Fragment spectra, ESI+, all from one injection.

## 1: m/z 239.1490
    89.060 100 [C4H9O2+]
    133.086 47 [C6H13O3+]
    239.149 10 [C10H23O6+ (precursor)]
    195.123 6 [C8H19O5+ (loss of C2H4O)]
    177.112 5 [C8H17O4+ (loss of C2H6O2)]
    90.064 5
    120.081 4
    151.096 4
    134.089 3
    107.071 3
    144.081 2
    179.068 2
    162.091 2
Best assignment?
The ion is C10H23O6+. May be an in-source fragment. (p = 1.00). Elutes at 44 s.

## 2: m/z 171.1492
    171.149 100 [C9H19N2O+ (precursor)]
    89.071 69 [C3H9N2O+ (loss of C6H10)]
    139.039 19
    83.086 16 [C6H11+ (loss of C3H8N2O)]
    111.044 11
    87.057 5
    97.103 4
    115.051 2
    156.040 2
    153.092 2
    107.087 2
    93.071 2
    90.075 2
    95.051 2
    85.029 1
    153.129 1
    140.044 1
Annotation?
C9H19N2O+; most likely C9H18N2O as [M+H]+. No structure assigned. (p = 0.90). Elutes at 29 s.
Possible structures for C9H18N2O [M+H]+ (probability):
- 3-Cyclohexyl-1,1-dimethylurea, CN(C)C(=O)NC1CCCCC1 25%
- 1-Cyclohexyl-3-ethylurea, CCNC(=O)NC1CCCCC1 5%
- other 70%

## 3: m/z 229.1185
    116.071 100 [C5H10NO2+]
    183.113 84 [C9H15N2O2+ (loss of CH2O2)]
    86.097 79 [C5H12N+]
    84.045 55 [C4H6NO+]
    118.086 52 [C5H12NO2+]
    229.119 13 [C10H17N2O4+ (precursor)]
    184.116 10
    138.091 7 [C8H12NO+ (loss of C2H5NO3)]
    117.074 6
    155.118 6 [C8H15N2O+ (loss of C2H2O3)]
    87.100 4
    167.070 3
    119.090 3
    211.108 3 [C10H15N2O3+ (loss of H2O)]
    85.048 2
Identity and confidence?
C10H16N2O4, [M+H]+: Pyroglutamylvaline or an isomer (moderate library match). CC(C)C(NC(=O)C1CCC(=O)N1)C(=O)O. Class: Carboxylic acids and derivatives. Elutes at 47 s.

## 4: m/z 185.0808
    170.057 100 [C8H10O4+•]
    153.055 98 [C8H9O3+ (loss of CH4O)]
    125.060 40 [C7H9O2+ (loss of C2H4O2)]
    185.084 37
    154.062 25 [C8H10O3+•]
    88.022 24
    155.036 13
    83.087 11
    171.063 11
    157.051 9
    97.102 8
    169.052 8
    93.071 5
    107.087 4 [C8H11+ (loss of CH2O4)]
    153.020 3
    127.040 3
    125.097 3
    111.045 3
What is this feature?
C9H13O4+; most likely C9H12O4 as [M+H]+. No structure assigned. Class: Phenols. (p = 0.99). Elutes at 16 s.

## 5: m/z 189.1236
    86.097 100 [C5H12N+]
    132.102 78 [C6H14NO2+ (loss of C2H3NO)]
    143.118 52 [C7H15N2O+ (loss of CH2O2)]
    87.100 6
    189.123 6 [C8H17N2O3+ (precursor)]
    133.106 6
    144.122 5
    142.123 3
    167.977 3
What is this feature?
The ion is C8H17N2O3+. Class: Carboxylic acids and derivatives. (p = 1.00). Elutes at 43 s.

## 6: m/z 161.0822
    161.082 100 [C8H9N4+ (precursor)]
    120.056 92 [C6H6N3+ (loss of C2H3N)]
    93.045 56 [C5H5N2+ (loss of C3H4N2)]
    121.064 23 [C6H7N3+•]
    96.045 21
    79.030 20 [C4H3N2+ (loss of C4H6N2)]
    134.071 18 [C7H8N3+ (loss of HCN)]
    105.034 18
    95.061 17 [C5H7N2+ (loss of C3H2N2)]
    119.061 16 [C7H7N2+ (loss of CH2N2)]
    92.050 10 [C6H6N+ (loss of C2H3N3)]
    131.049 8
    111.055 8
    108.056 6 [C5H6N3+ (loss of C3H3N)]
    136.052 4
    107.062 4
    94.054 3
    113.025 3
What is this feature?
The ion is C8H9N4+. (p = 0.97). Elutes at 10 s.

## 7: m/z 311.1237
    165.055 100 [C9H9O3+]
    136.076 89 [C8H10NO+ tyrosine immonium]
    182.081 88 [C9H12NO3+]
    84.045 31 [C4H6NO+]
    123.044 19 [C7H7O2+]
    311.124 17 [C14H19N2O6+ (precursor)]
    130.050 16 [C5H8NO3+]
    147.044 15 [C9H7O2+]
    202.086 13 [C12H12NO2+]
    180.088 13
    166.058 12
    294.097 12 [C14H16NO6+ (loss of NH3)]
    183.085 11
    248.092 11 [C13H14NO4+ (loss of CH5NO2)]
    119.049 10 [C8H7O+]
    137.079 9
    266.150 4
    110.071 4
Identity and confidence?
Putatively Glutamyltyrosine (C14H18N2O6, [M+H]+): NC(CCC(O)=NC(Cc1ccc(O)cc1)C(=O)O)C(=O)O. Elutes at 40 s.

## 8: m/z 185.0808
    153.055 100 [C8H9O3+ (loss of CH4O)]
    170.057 59 [C8H10O4+•]
    125.060 43 [C7H9O2+ (loss of C2H4O2)]
    185.081 39 [C9H13O4+ (precursor)]
    154.063 31 [C8H10O3+•]
    88.022 11
    155.034 10 [C7H7O4+ (loss of C2H6)]
    110.037 8
    157.049 7 [C7H9O4+ (loss of C2H4)]
    171.063 7
    126.065 7
    83.087 7
    97.102 5
    153.021 5
    169.052 4
    139.041 4
    127.040 4
    81.071 3
What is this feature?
C9H13O4+; most likely C9H12O4 as [M+H]+. No structure assigned. Class: Phenols. (p = 0.99). Elutes at 11 s.

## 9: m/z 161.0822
    161.082 100 [C8H9N4+ (precursor)]
    120.056 85 [C6H6N3+ (loss of C2H3N)]
    93.045 50 [C5H5N2+ (loss of C3H4N2)]
    96.045 23
    121.064 22 [C6H7N3+•]
    134.071 17 [C7H8N3+ (loss of HCN)]
    119.061 17 [C7H7N2+ (loss of CH2N2)]
    95.061 16 [C5H7N2+ (loss of C3H2N2)]
    79.030 11 [C4H3N2+ (loss of C4H6N2)]
    111.056 9
    105.034 9
    92.050 7 [C6H6N+ (loss of C2H3N3)]
    108.056 6 [C5H6N3+ (loss of C3H3N)]
    107.061 5 [C6H7N2+ (loss of C2H2N2)]
    136.050 4
    94.040 4 [C4H4N3+ (loss of C4H5N)]
    144.056 3 [C8H6N3+ (loss of NH3)]
    105.045 3
Identity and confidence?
The ion is C8H9N4+. (p = 0.97). Elutes at 21 s.

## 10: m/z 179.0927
    137.082 100 [C6H9N4+ (loss of C2H2O)]
    95.061 26 [C5H7N2+ (loss of C3H4N2O)]
    179.093 14 [C8H11N4O+ (precursor)]
    138.086 7
    147.044 4
    120.056 4
    119.049 3
    161.082 3
    110.072 3
What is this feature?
The ion is C8H11N4O+. (p = 1.00). Elutes at 14 s.

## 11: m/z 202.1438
    184.133 100 [C10H18NO2+ (loss of H2O)]
    86.061 83 [C4H8NO+]
    99.045 54 [C5H7O2+]
    86.097 39 [C5H12N+]
    87.045 36 [C4H7O2+]
    202.144 35 [C10H20NO3+ (precursor)]
    132.102 33 [C6H14NO2+ (loss of C4H6O)]
    156.138 29 [C9H18NO+ (loss of CH2O2)]
    184.097 29
    109.065 21 [C7H9O+ (loss of C3H11NO2)]
    125.060 17 [C7H9O2+ (loss of C3H11NO)]
    116.107 15 [C6H14NO+ (loss of C4H6O2)]
    98.061 15 [C5H8NO+]
    141.091 15 [C8H13O2+ (loss of C2H7NO)]
    104.071 14 [C4H10NO2+ (loss of C6H10O)]
    167.070 14
    144.102 13 [C7H14NO2+ (loss of C3H6O)]
    169.086 13
What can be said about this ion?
C10H20NO3+; most likely C10H19NO3 as [M+H]+. No structure assigned. (p = 0.94). Elutes at 47 s.

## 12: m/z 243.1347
    86.097 100 [C5H12N+]
    197.128 73 [C10H17N2O2+ (loss of CH2O2)]
    84.045 70 [C4H6NO+]
    132.102 69 [C6H14NO2+]
    129.066 14 [C5H9N2O2+]
    198.134 11
    84.081 8 [C5H10N+]
    129.102 7
    116.071 7 [C5H10NO2+]
    110.072 7
    141.067 7
    127.075 6
    109.065 6
    99.046 5
    87.101 5
    133.106 5
    83.062 5
    81.070 4
Which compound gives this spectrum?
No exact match. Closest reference: Pyroglutamylvaline, CC(C)C(NC(=O)C1CCC(=O)N1)C(=O)O ([M+H]+ 229.1183), shifted by +14.0157 (+CH2). That gives C11H18N2O4 ([M+H]+). Treat the relationship as a lead only. Elutes at 40 s.

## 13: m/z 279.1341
    136.076 100 [C8H10NO+ tyrosine immonium]
    116.071 90 [C5H10NO2+]
    279.134 19 [C14H19N2O4+ (precursor)]
    137.079 9
    117.074 5
    119.049 5 [C8H7O+]
    91.055 4 [C7H7+ benzyl/tropylium]
    114.055 4 [C5H8NO2+]
    262.107 4 [C14H16NO4+ (loss of NH3)]
    147.044 4 [C9H7O2+]
    215.139 2
    121.065 2 [C8H9O+]
Identity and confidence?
tyrosyl-proline, C14H18N2O4, [M+H]+, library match (level 2). SMILES C1(C(=O)O)CCCN1C(=O)C(N)Cc1ccc(O)cc1 A positional isomer or stereoisomer could give the same spectrum. Elutes at 43 s.

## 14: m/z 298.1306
    280.118 100 [C14H18NO5+ (loss of H2O)]
    234.112 98 [C13H16NO3+ (loss of CH2O2 + H2O)]
    152.057 74
    262.107 74 [C14H16NO4+ (loss of 2 H2O)]
    120.081 65 [C8H10N+]
    166.088 30
    166.074 26
    132.081 22 [C9H10N+]
    131.059 21
    110.072 18
    281.120 17
    235.116 17
    252.170 16
    156.081 16 [C11H10N+]
    216.102 13 [C13H14NO2+ (loss of CH6O4)]
    112.087 13
    136.077 13
    91.055 12 [C7H7+]
Annotation?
C14H20NO6+; most likely C14H19NO6 as [M+H]+. No structure assigned. Class: Carboxylic acids and derivatives. (p = 0.94). Elutes at 35 s.
Possible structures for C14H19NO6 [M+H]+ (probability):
- O=C(O)C(Cc1ccccc1)NCC1(O)OCC(O)C1O 30%
- O=C(O)C(Cc1ccccc1)NCC(=O)C(O)C(O)CO 12%
- other 58%

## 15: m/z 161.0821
    161.082 100 [C8H9N4+ (precursor)]
    120.056 93 [C6H6N3+ (loss of C2H3N)]
    93.045 52 [C5H5N2+ (loss of C3H4N2)]
    121.065 24 [C6H7N3+•]
    96.045 20
    119.061 20 [C7H7N2+ (loss of CH2N2)]
    134.071 18 [C7H8N3+ (loss of HCN)]
    95.061 17 [C5H7N2+ (loss of C3H2N2)]
    105.034 11
    79.030 9 [C4H3N2+ (loss of C4H6N2)]
    111.056 9
    92.050 8 [C6H6N+ (loss of C2H3N3)]
    108.057 6
    136.051 4
    107.062 4
    94.041 3
    80.051 3
    144.057 3
Annotation?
The ion is C8H9N4+. (p = 0.97). Elutes at 26 s.

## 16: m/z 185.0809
    170.057 100 [C8H10O4+•]
    153.055 63 [C8H9O3+ (loss of CH4O)]
    125.060 32 [C7H9O2+ (loss of C2H4O2)]
    185.081 23 [C9H13O4+ (precursor)]
    88.023 19
    154.062 16 [C8H10O3+•]
    83.086 14 [C6H11+]
    155.034 13 [C7H7O4+ (loss of C2H6)]
    171.063 10
    157.051 9
    97.103 9
    111.082 7
    153.020 7
    107.087 6
    169.051 4
    95.087 4
    109.066 3
    130.124 3
What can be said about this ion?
C9H13O4+; most likely C9H12O4 as [M+H]+. No structure assigned. Class: Phenols. (p = 0.98). Elutes at 22 s.

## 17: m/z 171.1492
    171.149 100 [C9H19N2O+ (precursor)]
    89.071 74 [C3H9N2O+ (loss of C6H10)]
    83.087 16
    139.039 15
    111.044 8
    87.057 5
    115.052 4
    97.102 3 [C7H13+ (loss of C2H6N2O)]
    107.087 3
    125.097 3
    109.102 2
    156.040 2
    135.118 2
    93.071 2
    90.075 2
What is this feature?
C9H19N2O+; most likely C9H18N2O as [M+H]+. No structure assigned. (p = 0.90). Elutes at 24 s.
Possible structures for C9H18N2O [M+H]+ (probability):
- 3-Cyclohexyl-1,1-dimethylurea, CN(C)C(=O)NC1CCCCC1 25%
- 1-Cyclohexyl-3-ethylurea, CCNC(=O)NC1CCCCC1 5%
- other 70%

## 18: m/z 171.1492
    171.149 100 [C9H19N2O+ (precursor)]
    89.071 63 [C3H9N2O+ (loss of C6H10)]
    139.039 21
    83.086 16 [C6H11+ (loss of C3H8N2O)]
    111.044 11
    87.056 7 [C3H7N2O+ (loss of C6H12)]
    97.102 5
    125.098 5
    115.052 4
    97.066 4
    107.087 4
    83.050 3 [C5H7O+ (loss of C4H12N2)]
    125.061 2
    99.045 2
    153.093 2
    81.071 2
    93.071 2
    90.075 2
Which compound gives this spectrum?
C9H19N2O+; most likely C9H18N2O as [M+H]+. No structure assigned. (p = 0.90). Elutes at 13 s.
Possible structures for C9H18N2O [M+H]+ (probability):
- 3-Cyclohexyl-1,1-dimethylurea, CN(C)C(=O)NC1CCCCC1 25%
- 1-Cyclohexyl-3-ethylurea, CCNC(=O)NC1CCCCC1 5%
- other 70%

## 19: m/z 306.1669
    147.076 100 [C5H11N2O3+]
    175.071 94 [C6H11N2O4+]
    86.097 63 [C5H12N+]
    132.102 58 [C6H14NO2+]
    102.055 42 [C4H8NO2+]
    219.134 41 [C9H19N2O4+ (loss of C3H5NO2)]
    129.066 40 [C5H9N2O2+]
    159.092 26 [C10H11N2+]
    173.128 16 [C8H17N2O2+]
    288.156 15 [C12H22N3O5+ (loss of H2O)]
    84.045 13 [C4H6NO+]
    183.113 11 [C9H15N2O2+]
    289.118 11
    201.123 10 [C9H17N2O3+]
    229.118 8 [C10H17N2O4+ (loss of C2H7NO2)]
    157.061 7 [C6H9N2O3+]
    176.075 7
    130.064 7 [C9H8N+]
What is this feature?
C12H24N3O6+; most likely C12H23N3O6 as [M+H]+. No structure assigned. Class: Polypeptides. (p = 1.00). Elutes at 44 s.
Possible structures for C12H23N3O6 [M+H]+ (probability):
- Ser-Ser-Leu, CC(C)CC(NC(=O)C(CO)NC(=O)C(N)CO)C(=O)O 14%
- Ser-Ser-Ile, CCC(C)C(NC(=O)C(CO)NC(=O)C(N)CO)C(=O)O 7%
- other 79%

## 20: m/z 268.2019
    268.202 100 [C14H26N3O2+ (precursor)]
    251.175 20 [C14H23N2O2+ (loss of NH3)]
    95.061 18 [C5H7N2+]
    112.087 18 [C5H10N3+]
    183.113 15 [C9H15N2O2+ (loss of C5H11N)]
    222.164 12
    229.118 9
    221.165 8 [C13H21N2O+ (loss of CH5NO)]
    110.072 7 [C5H8N3+]
    170.045 7
    118.086 5 [C5H12NO2+]
    83.061 5 [C4H7N2+]
    84.045 5 [C4H6NO+]
    156.077 4 [C6H10N3O2+]
    252.179 3
    224.176 3 [C12H22N3O+ (loss of C2H4O)]
    136.063 3 [C7H8N2O+•]
    120.082 3
Best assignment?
C14H26N3O2+; most likely C14H25N3O2 as [M+H]+. No structure assigned. (p = 0.78). Elutes at 53 s.
Possible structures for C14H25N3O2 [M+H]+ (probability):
- CCCCCC(CC)NC(Cc1cnc[nH]1)C(=O)O 32%
- octan-2-yl 2-amino-3-(1H-imidazol-5-yl)propanoate, CCCCCCC(C)OC(=O)C(N)Cc1cnc[nH]1 4%
- other 64%

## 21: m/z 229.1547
    116.071 100 [C5H10NO2+]
    86.097 75 [C5H12N+]
    183.113 72 [C9H15N2O2+ (loss of C2H6O)]
    84.045 48 [C4H6NO+]
    118.086 44 [C5H12NO2+]
    229.154 27 [C11H21N2O3+ (precursor)]
    184.116 9
    117.074 6
    138.091 6 [C8H12NO+ (loss of C3H9NO2)]
    155.118 5 [C8H15N2O+ (loss of C3H6O2)]
    87.100 4
    167.070 4
    119.090 3
    85.048 2
    211.108 2
Identity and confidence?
C11H21N2O3+; most likely C11H20N2O3 as [M+H]+. No structure assigned. Class: Carboxylic acids and derivatives. (p = 0.95). Elutes at 49 s.
Possible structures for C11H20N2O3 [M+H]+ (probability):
- Leucylproline, CC(C)CC(N)C(=O)N1CCCC1C(=O)O 7%
- H-Ile-Pro-OH, CCC(C)C(N)C(=O)N1CCCC1C(=O)O 4%
- other 89%

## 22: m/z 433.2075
    188.070 100 [C11H10NO2+]
    205.097 33 [C11H13N2O2+]
    146.060 19 [C9H8NO+]
    189.074 15
    206.100 5
    144.081 3
    159.092 3
    118.065 2
    147.064 2
What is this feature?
C21H29N4O6+; most likely C21H28N4O6 as [M+H]+. No structure assigned. (p = 0.98). Elutes at 56 s.

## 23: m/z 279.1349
    136.076 100 [C8H10NO+]
    116.071 81 [C5H10NO2+]
    120.081 42 [C8H10N+]
    279.134 22 [C14H19N2O4+ (precursor)]
    137.079 7
    117.074 6
    119.049 5 [C8H7O+]
    91.055 5 [C7H7+]
    115.087 4
    114.055 4 [C5H8NO2+]
    186.969 4
    262.106 3 [C14H16NO4+ (loss of NH3)]
    110.072 3
    182.081 3
    174.969 3
    147.044 3 [C9H7O2+]
    253.001 3
    84.045 3 [C4H6NO+]
Annotation?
C14H18N2O4, [M+H]+: tyrosyl-proline or an isomer (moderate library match). C1CCC(C(=O)O)N1C(=O)C(N)Cc1ccc(O)cc1. (Organic acids and derivatives / Carboxylic acids and derivatives). Elutes at 32 s.

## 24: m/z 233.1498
    132.102 100 [C6H14NO2+]
    86.097 95 [C5H12N+]
    233.149 72 [C10H21N2O4+ (precursor)]
    187.144 59 [C9H19N2O2+ (loss of CH2O2)]
    87.100 27
    85.029 24 [C4H5O2+]
    215.139 22 [C10H19N2O3+ (loss of H2O)]
    207.031 19
    188.094 17
    84.045 16 [C4H6NO+]
    199.096 16
    181.086 14
    188.121 14
    101.071 13 [C4H9N2O+]
    99.044 13 [C5H7O2+]
    95.061 12 [C5H7N2+]
    94.066 12 [C6H8N+]
    75.064 11
What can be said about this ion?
C10H21N2O4+; most likely C10H20N2O4 as [M+H]+. No structure assigned. Class: Carboxylic acids and derivatives. (p = 0.98). Elutes at 44 s.

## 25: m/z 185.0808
    170.057 100 [C8H10O4+•]
    153.055 68 [C8H9O3+ (loss of CH4O)]
    125.060 30 [C7H9O2+ (loss of C2H4O2)]
    185.081 23 [C9H13O4+ (precursor)]
    88.022 22
    155.034 16 [C7H7O4+ (loss of C2H6)]
    154.062 15 [C8H10O3+•]
    171.061 14
    83.087 13
    153.020 10
    97.102 9
    169.052 8
    157.051 4 [C7H9O4+ (loss of C2H4)]
    139.040 4
    111.118 4
    107.087 3
    81.071 3
    110.037 3
What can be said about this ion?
C9H13O4+; most likely C9H12O4 as [M+H]+. No structure assigned. (p = 0.99). Elutes at 27 s.

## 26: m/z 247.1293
    86.097 100 [C5H12N+]
    132.102 94 [C6H14NO2+]
    201.123 76 [C9H17N2O3+ (loss of CH2O2)]
    88.040 52 [C3H6NO2+]
    166.086 36 [C9H12NO2+ (loss of CH7NO3)]
    141.102 34 [C7H13N2O+]
    118.087 33
    212.092 29 [C10H14NO4+ (loss of H2O + NH3)]
    247.129 27 [C10H19N2O5+ (precursor)]
    187.108 24 [C8H15N2O3+ (loss of C2H4O2)]
    104.053 21
    116.071 17 [C5H10NO2+]
    184.097 14 [C9H14NO3+ (loss of CH5NO2)]
    84.045 14 [C4H6NO+]
    183.113 13 [C9H15N2O2+ (loss of CH2O2 + H2O)]
    229.119 13 [C10H17N2O4+ (loss of H2O)]
    110.024 10 [C5H4NO2+]
    202.126 8
What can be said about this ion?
aspartylleucine, C10H18N2O5, [M+H]+, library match (level 2). SMILES CC(C)CC(NC(=O)C(N)CC(=O)O)C(=O)O Stereochemistry is not determined. Elutes at 43 s.

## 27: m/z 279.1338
    136.076 100 [C8H10NO+ tyrosine immonium]
    116.071 89 [C5H10NO2+]
    279.134 22 [C14H19N2O4+ (precursor)]
    137.079 9
    119.049 6 [C8H7O+]
    117.074 5
    120.081 5 [C8H10N+ phenylalanine immonium]
    262.107 5 [C14H16NO4+ (loss of NH3)]
    91.055 5 [C7H7+ benzyl/tropylium]
    215.139 4
    114.055 4 [C5H8NO2+]
    147.044 4 [C9H7O2+]
    234.112 3 [C13H16NO3+ (loss of CH3NO)]
    182.081 3
    121.065 2 [C8H9O+]
What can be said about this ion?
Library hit: tyrosyl-proline; C14H18N2O4; [M+H]+; NC(Cc1ccc(O)cc1)C(=O)N1CCCC1C(=O)O. Compound class: Carboxylic acids and derivatives. Elutes at 38 s.

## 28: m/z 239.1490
    89.060 100 [C4H9O2+]
    133.086 45 [C6H13O3+]
    239.148 11 [C10H23O6+ (precursor)]
    90.064 5
    177.112 5 [C8H17O4+ (loss of C2H6O2)]
    195.122 5 [C8H19O5+ (loss of C2H4O)]
    151.096 4
    162.091 3
    107.071 3
    134.089 3
    144.081 3
Identity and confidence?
The ion is C10H23O6+. Class: Organooxygen compounds. May be an in-source fragment. (p = 1.00). Elutes at 49 s.

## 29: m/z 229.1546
    116.071 100 [C5H10NO2+]
    86.097 76 [C5H12N+]
    183.113 63 [C9H15N2O2+ (loss of C2H6O)]
    84.045 39 [C4H6NO+]
    118.086 38 [C5H12NO2+]
    229.154 32 [C11H21N2O3+ (precursor)]
    184.116 8
    117.074 6
    167.070 6
    138.091 5 [C8H12NO+ (loss of C3H9NO2)]
    155.118 4 [C8H15N2O+ (loss of C3H6O2)]
    87.100 4
    132.102 3
    119.090 2
    85.048 2
What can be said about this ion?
C11H21N2O3+; most likely C11H20N2O3 as [M+H]+. No structure assigned. (p = 0.96). Elutes at 54 s.
Possible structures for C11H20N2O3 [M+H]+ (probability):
- Leucylproline, CC(C)CC(N)C(=O)N1CCCC1C(=O)O 7%
- H-Ile-Pro-OH, CCC(C)C(N)C(=O)N1CCCC1C(=O)O 4%
- other 89%

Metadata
Sample origin: Homo sapiens
Acquired on: Q Exactive
Sample metadata: material: skin swab
Dataset: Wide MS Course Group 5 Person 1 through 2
